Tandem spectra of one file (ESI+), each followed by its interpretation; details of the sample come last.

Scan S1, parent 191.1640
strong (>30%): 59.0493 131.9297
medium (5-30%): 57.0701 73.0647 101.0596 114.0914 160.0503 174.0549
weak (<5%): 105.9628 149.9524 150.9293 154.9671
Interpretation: Peaks explained: 101.0596 C5H9O2+, 73.0647 C4H9O+, 59.0493 C3H7O+, 57.0701 C4H9+. C10H23O3+; most likely C10H22O3 as [M+H]+. No structure assigned. Likely class: Organooxygen compounds. RT 2.0 min.
Candidates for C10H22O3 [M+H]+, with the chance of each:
1-(1-butoxypropoxy)propan-1-ol, CCCCOC(CC)OC(O)CC: 0.05
3-(3-butoxypropoxy)propan-1-ol, CCCCOCCCOCCCO (in silico): 0.04
1-(1-butoxypropan-2-yloxy)propan-2-ol, CCCCOCC(C)OCC(C)O: 0.03
something else: 0.88

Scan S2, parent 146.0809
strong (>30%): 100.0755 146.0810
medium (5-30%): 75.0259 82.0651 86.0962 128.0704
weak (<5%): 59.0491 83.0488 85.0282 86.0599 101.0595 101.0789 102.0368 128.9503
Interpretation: Fragment formulas: 128.0704 C6H10NO2+, 101.0595 C5H9O2+, 100.0755 C5H10NO+, 83.0488 C5H7O+, 82.0651 C5H8N+, 59.0491 C3H7O+. Level 3: related to the [M+H]+ ion of 3-Methylglutaric acid, CC(CC(=O)O)CC(=O)O, with +HN -O (-0.9840 Da). Ion C6H12NO3+, neutral C6H11NO3. Treat the relationship as a lead only. RT 2.0 min.

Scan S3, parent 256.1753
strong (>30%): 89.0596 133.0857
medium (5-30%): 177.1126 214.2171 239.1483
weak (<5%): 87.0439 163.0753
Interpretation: [M+NH4]+ of C10H22O6: pentaethylene glycol, OCCOCCOCCOCCOCCO. Likely class: Organooxygen compounds. RT 2.1 min.
Candidates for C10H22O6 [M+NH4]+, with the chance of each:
pentaethylene glycol, OCCOCCOCCOCCOCCO: 0.91
something else: 0.09

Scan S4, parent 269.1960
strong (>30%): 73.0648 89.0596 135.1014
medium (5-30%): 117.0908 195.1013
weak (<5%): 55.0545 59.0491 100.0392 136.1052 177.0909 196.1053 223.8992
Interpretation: Fragment formulas: 135.1014 C6H15O3+, 117.0908 C6H13O2+, 89.0596 C4H9O2+, 73.0648 C4H9O+. Composition C12H29O6+; not identified further. Likely class: Organooxygen compounds. RT 2.1 min.

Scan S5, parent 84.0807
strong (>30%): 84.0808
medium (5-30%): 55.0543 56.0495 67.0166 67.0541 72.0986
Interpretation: Peaks explained: 67.0541 C5H7+, 56.0495 C3H6N+, 55.0543 C4H7+. Composition C5H10N+; not identified further. RT 2.1 min.

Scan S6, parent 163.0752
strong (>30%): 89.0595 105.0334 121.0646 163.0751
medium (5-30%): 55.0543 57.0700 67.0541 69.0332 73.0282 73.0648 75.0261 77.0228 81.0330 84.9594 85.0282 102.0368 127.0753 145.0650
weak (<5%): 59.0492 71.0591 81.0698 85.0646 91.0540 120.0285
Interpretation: Peaks explained: 121.0646 C8H9O+, 105.0334 C7H5O+. Composition C10H11O2+; not identified further. RT 2.1 min.

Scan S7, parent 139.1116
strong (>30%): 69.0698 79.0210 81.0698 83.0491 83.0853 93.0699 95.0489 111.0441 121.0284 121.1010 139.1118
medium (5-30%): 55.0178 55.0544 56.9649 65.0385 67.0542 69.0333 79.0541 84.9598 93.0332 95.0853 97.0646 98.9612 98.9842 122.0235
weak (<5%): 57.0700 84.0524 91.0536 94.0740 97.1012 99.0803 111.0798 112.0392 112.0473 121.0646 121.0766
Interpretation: Composition C9H15O+; not identified further. RT 2.2 min.

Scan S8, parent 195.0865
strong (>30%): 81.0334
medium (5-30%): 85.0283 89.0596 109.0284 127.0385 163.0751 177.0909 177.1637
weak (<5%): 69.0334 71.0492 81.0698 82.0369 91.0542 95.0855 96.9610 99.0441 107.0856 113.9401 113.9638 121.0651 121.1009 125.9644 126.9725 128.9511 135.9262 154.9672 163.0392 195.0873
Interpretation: Fragment formulas: 109.0284 C6H5O2+, 81.0334 C5H5O+. C7H15O6+; most likely C7H14O6 as [M+H]+. No structure assigned. Likely class: Organooxygen compounds. RT 2.2 min.
Candidates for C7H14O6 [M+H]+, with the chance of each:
Quebrachitol, COC1C(O)C(O)C(O)C(O)C1O: 0.29
something else: 0.71

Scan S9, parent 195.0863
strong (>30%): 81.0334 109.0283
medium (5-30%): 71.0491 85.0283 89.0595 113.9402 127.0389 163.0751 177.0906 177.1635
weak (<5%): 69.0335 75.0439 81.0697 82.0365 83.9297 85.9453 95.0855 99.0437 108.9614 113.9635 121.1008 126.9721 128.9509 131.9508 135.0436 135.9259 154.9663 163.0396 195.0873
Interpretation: Assigned ions: 127.0389 C6H7O3+, 109.0283 C6H5O2+, 85.0283 C4H5O2+, 81.0334 C5H5O+. Formula C7H14O6, ion [M+H]+. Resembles Quebrachitol (COC1C(O)C(O)C(O)C(O)C1O) but not peak for peak; possibly an isomer. Belongs to Organic oxygen compounds / Organooxygen compounds. RT 2.4 min.

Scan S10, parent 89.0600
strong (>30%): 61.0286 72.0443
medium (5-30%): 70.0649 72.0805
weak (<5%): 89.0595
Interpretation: Composition C4H9O2+; not identified further. May be an in-source fragment. RT 2.4 min.

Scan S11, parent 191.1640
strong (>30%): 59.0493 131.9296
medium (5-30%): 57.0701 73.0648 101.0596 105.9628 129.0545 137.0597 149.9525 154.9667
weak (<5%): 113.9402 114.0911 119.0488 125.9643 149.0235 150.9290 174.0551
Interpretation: Peaks explained: 101.0596 C5H9O2+, 59.0493 C3H7O+. C10H23O3+; most likely C10H22O3 as [M+H]+. No structure assigned. Likely class: Organooxygen compounds. RT 2.4 min.
Candidates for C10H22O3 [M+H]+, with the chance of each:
1-(1-butoxypropoxy)propan-1-ol, CCCCOC(CC)OC(O)CC: 0.05
3-(3-butoxypropoxy)propan-1-ol, CCCCOCCCOCCCO (in silico): 0.04
1-(1-butoxypropan-2-yloxy)propan-2-ol, CCCCOCC(C)OCC(C)O: 0.03
something else: 0.88

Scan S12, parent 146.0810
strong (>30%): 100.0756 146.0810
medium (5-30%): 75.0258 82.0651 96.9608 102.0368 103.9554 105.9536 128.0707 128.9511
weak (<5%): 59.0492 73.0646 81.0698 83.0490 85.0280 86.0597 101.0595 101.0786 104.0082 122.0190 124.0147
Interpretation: Assigned ions: 128.0707 C6H10NO2+, 100.0756 C5H10NO+, 86.0597 C4H8NO+, 82.0651 C5H8N+. C6H12NO3+; most likely C6H11NO3 as [M+H]+. No structure assigned. Likely class: Carboxylic acids and derivatives. RT 2.4 min.

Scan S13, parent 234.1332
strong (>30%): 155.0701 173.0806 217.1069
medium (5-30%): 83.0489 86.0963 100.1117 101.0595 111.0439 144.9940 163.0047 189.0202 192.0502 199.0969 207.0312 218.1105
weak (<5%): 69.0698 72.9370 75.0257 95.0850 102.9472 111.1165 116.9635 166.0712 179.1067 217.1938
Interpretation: Fragments: 217.1069 C10H17O5+, 199.0969 C10H15O4+, 173.0806 C8H13O4+, 155.0701 C8H11O3+, 111.0439 C6H7O2+, 83.0489 C5H7O+. Composition C10H20NO5+; not identified further. RT 2.4 min.

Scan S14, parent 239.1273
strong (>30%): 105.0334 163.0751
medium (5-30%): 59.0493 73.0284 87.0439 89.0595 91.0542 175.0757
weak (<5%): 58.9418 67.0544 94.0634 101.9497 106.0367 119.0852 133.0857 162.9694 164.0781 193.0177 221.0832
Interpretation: Peaks explained: 163.0751 C10H11O2+, 105.0334 C7H5O+, 91.0542 C7H7+, 89.0595 C4H9O2+, 87.0439 C4H7O2+, 59.0493 C3H7O+. C13H19O4+; most likely C13H18O4 as [M+H]+. No structure assigned. RT 2.5 min.
Candidates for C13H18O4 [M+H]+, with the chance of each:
2-[2-(2-methoxyethoxy)ethoxy]-1-phenylethanone, COCCOCCOCC(=O)c1ccccc1: 0.14
1-(2-hydroxypropoxy)propan-2-yl benzoate, CC(O)COCC(C)OC(=O)c1ccccc1: 0.09
something else: 0.77

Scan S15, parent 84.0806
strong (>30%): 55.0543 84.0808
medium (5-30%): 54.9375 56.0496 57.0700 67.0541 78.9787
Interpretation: Main product ions: 67.0541 C5H7+, 57.0700 C4H9+, 56.0496 C3H6N+, 55.0543 C4H7+. Composition C5H10N+; not identified further. RT 2.5 min.

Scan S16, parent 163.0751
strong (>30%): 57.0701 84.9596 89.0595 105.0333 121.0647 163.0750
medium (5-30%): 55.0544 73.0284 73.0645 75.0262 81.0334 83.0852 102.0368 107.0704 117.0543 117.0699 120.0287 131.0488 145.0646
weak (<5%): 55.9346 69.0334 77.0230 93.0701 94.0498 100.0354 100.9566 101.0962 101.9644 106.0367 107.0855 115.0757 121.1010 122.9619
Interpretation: Fragments: 145.0646 C10H9O+, 131.0488 C9H7O+, 121.0647 C8H9O+, 105.0333 C7H5O+, 81.0334 C5H5O+, 55.0544 C4H7+. Composition C10H11O2+; not identified further. May be an in-source fragment. RT 2.5 min.

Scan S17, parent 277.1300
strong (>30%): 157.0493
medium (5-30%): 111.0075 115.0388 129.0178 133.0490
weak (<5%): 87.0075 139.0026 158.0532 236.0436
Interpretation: Main product ions: 157.0493 C7H9O4+, 133.0490 C5H9O4+, 129.0178 C5H5O4+, 115.0388 C5H7O3+. [M+H]+ of C12H20O7: Triethyl citrate, CCOC(=O)CC(O)(CC(=O)OCC)C(=O)OCC. Likely class: Carboxylic acids and derivatives. RT 2.5 min.
Candidates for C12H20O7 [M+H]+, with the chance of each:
Triethyl citrate, CCOC(=O)CC(O)(CC(=O)OCC)C(=O)OCC: 0.93
something else: 0.07

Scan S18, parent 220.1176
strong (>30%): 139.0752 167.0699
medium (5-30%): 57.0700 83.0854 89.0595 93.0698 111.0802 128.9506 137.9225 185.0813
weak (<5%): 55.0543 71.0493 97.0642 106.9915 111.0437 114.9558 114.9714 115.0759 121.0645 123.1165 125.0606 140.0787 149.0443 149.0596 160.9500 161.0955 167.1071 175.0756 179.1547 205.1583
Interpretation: Main product ions: 185.0813 C9H13O4+, 167.0699 C9H11O3+, 139.0752 C8H11O2+, 111.0802 C7H11O+, 89.0595 C4H9O2+, 57.0700 C4H9+. C9H18NO5+; most likely C9H14O5 as [M+NH4]+. No structure assigned. RT 2.5 min.

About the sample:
Listed for the study as a whole: Bacteria, Fungi
Acquired on: Q Exactive Plus
Preparation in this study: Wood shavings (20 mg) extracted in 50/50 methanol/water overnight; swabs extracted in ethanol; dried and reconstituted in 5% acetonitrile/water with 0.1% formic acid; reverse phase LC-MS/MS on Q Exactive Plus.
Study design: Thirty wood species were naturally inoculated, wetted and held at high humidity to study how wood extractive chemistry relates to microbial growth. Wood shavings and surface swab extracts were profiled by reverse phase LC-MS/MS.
Extract: 50% methanol soak
Material: wood shavings extract
Method: reverse phase LC-MS/MS, Q Exactive Plus
Title: Chemical composition of material extractives influences microbial growth and dynamics on wetted wood materials
Accession: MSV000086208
